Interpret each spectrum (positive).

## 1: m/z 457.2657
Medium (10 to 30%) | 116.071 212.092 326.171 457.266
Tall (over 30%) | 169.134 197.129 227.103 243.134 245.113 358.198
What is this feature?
Ion C21H37N4O7+, likely [M+H]+ of C21H36N4O7; structure open. Estimated probability 0.96. It comes off at 152 s.

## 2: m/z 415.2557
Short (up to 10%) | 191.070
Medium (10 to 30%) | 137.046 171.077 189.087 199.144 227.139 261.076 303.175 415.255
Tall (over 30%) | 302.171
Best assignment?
Ion C19H35N4O6+, likely [M+H]+ of C19H34N4O6; structure open. Estimated probability 0.90. It comes off at 154 s.

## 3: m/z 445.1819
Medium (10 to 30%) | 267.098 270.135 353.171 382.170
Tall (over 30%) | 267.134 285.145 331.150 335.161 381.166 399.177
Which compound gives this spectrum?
Ion C19H29N2O10+, likely [M+H]+ of C19H28N2O10; structure open. Class: Carboxylic acids and derivatives. Estimated probability 0.93. It comes off at 156 s.

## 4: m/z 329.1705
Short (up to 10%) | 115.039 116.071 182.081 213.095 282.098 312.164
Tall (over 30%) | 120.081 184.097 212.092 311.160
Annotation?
Ion C15H25N2O6+, likely [M+H]+ of C15H24N2O6; structure open. Class: Carboxylic acids and derivatives. Estimated probability 0.99. It comes off at 154 s.

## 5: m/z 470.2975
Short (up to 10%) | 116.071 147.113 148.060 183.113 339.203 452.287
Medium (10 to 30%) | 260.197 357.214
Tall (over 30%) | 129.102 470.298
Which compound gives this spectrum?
Ion formula C22H40N5O6+; adduct and structure open. Estimated probability 0.91. It comes off at 152 s.

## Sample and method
Organism: Actinobacteria bacterium OK074
Mass spectrometer: Q Exactive
Study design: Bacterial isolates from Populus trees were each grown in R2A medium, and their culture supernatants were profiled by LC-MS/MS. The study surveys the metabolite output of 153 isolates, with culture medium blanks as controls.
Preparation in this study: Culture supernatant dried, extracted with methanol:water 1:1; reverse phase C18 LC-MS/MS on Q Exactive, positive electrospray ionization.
Medium: R2A
Extract: methanol-water (1:1)
Material: culture supernatant
Method: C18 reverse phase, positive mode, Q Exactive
Strain: Actinobacteria bacterium OK074
Project: Populus trees 153 microbial isolates
